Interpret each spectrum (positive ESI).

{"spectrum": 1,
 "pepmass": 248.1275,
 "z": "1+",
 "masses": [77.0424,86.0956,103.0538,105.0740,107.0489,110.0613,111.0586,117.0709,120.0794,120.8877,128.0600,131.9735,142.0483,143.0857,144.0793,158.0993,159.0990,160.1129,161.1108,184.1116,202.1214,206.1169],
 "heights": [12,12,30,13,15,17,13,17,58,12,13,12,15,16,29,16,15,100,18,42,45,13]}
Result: The ion is C14H18NO3+. RT 4.5 min.
Peak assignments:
- 86.0956 = C5H12N+
- 103.0538 = C8H7+
- 107.0489 = C7H7O+
- 110.0613 = C6H8NO+
- 117.0709 = C9H9+
- 120.0794 = C8H10N+
- 142.0483 = C6H8NO3+
- 143.0857 = C11H11+
- 144.0793 = C10H10N+
- 160.1129 = C11H14N+ (loss of C3H4O3)
- 184.1116 = C13H14N+ (loss of CH2O2 + H2O)
- 202.1214 = C13H16NO+ (loss of CH2O2)
- 206.1169 = C12H16NO2+ (loss of C2H2O)

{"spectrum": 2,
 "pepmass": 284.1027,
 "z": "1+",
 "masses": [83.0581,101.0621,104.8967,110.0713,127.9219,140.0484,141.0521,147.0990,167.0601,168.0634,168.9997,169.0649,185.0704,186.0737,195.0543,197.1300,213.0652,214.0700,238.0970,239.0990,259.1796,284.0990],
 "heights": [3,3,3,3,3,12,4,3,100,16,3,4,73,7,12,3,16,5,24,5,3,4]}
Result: Likely formula C15H13N3O3 ([M+H]+, ion C15H14N3O3+). RT 5.0 min.
Peak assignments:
- 140.0484 = C10H6N+
- 167.0601 = C11H7N2+
- 185.0704 = C11H9N2O+ (loss of C4H5NO2)
- 195.0543 = C12H7N2O+ (loss of C3H7NO2)
- 213.0652 = C12H9N2O2+ (loss of C3H5NO)
- 238.0970 = C14H12N3O+ (loss of CH2O2)
Possible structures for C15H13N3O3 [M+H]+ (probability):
- 2-(9H-pyrido[3,4-b]indole-3-carbonylamino)propanoic acid, CC(NC(=O)c1cc2c(cn1)[nH]c1ccccc12)C(=O)O (0.51)
- CC(NC(=O)c1nccc2c1[nH]c1ccccc12)C(=O)O (in silico) (0.08)
- none of these (0.41)

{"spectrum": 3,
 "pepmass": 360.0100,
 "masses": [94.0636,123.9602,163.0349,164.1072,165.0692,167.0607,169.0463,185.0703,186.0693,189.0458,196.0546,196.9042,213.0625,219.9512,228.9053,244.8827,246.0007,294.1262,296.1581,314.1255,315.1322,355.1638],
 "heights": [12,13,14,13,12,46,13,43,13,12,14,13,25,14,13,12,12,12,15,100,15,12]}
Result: Unassigned. RT 6.0 min.

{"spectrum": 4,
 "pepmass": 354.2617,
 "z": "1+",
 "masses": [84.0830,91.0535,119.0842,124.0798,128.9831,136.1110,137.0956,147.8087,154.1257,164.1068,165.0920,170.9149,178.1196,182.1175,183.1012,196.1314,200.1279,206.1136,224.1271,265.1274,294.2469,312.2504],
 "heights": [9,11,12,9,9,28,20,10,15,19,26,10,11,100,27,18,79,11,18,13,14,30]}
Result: The ion is C20H36NO4+. RT 6.8 min.
Peak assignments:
- 91.0535 = C7H7+
- 119.0842 = C9H11+
- 136.1110 = C9H14N+
- 137.0956 = C9H13O+
- 164.1068 = C10H14NO+
- 165.0920 = C10H13O2+
- 182.1175 = C10H16NO2+
- 183.1012 = C10H15O3+
- 196.1314 = C11H18NO2+
- 200.1279 = C10H18NO3+
- 224.1271 = C12H18NO3+
- 312.2504 = C18H34NO3+ (loss of C2H2O)

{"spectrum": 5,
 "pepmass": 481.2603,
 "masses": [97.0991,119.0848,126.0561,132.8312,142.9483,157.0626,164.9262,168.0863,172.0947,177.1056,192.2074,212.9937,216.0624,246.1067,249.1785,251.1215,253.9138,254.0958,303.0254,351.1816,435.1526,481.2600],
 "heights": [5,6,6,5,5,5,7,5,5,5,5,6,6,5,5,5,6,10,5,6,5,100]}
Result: No annotation. RT 7.0 min.

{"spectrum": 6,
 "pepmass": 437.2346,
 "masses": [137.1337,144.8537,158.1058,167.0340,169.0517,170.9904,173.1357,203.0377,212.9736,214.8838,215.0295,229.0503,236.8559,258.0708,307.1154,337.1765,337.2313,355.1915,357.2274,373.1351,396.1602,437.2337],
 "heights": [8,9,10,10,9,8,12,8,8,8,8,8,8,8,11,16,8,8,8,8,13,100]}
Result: Not annotated. RT 7.4 min.

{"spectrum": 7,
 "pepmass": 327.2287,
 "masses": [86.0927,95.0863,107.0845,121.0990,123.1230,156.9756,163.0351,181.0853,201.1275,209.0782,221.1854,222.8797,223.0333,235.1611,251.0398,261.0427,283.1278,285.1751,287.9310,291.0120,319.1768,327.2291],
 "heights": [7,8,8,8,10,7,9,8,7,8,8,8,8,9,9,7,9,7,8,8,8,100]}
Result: Unassigned. RT 7.5 min.

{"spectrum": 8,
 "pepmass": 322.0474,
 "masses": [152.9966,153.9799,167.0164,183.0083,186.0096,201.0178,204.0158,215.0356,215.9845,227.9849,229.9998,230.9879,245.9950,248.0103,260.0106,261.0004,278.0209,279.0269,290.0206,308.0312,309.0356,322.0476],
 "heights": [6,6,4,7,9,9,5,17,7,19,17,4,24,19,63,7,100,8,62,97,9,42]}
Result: Not annotated. RT 9.4 min.

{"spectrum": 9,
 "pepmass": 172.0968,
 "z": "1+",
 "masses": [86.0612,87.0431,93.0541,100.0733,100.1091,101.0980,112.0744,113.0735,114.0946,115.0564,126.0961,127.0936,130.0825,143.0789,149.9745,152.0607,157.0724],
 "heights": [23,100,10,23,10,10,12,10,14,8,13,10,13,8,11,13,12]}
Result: Likely formula C8H13NO3 ([M+H]+, ion C8H14NO3+). RT 13.4 min.
Peak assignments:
- 86.0612 = C4H8NO+ (loss of C4H6O2)
- 87.0431 = C4H7O2+ (loss of C4H7NO)
- 93.0541 = C3H9O3+ (loss of C5H5N)
- 101.0980 = C6H13O+ (loss of C2HNO2)
- 112.0744 = C6H10NO+ (loss of C2H4O2)

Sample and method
Source given for the study: environmental samples
Acquired on: maXis
Preparation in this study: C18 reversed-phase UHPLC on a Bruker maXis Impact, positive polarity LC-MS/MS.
Setting: cave
Material: bacterial isolate
Data set: Cave Bacteria Metabolic Profiling
MassIVE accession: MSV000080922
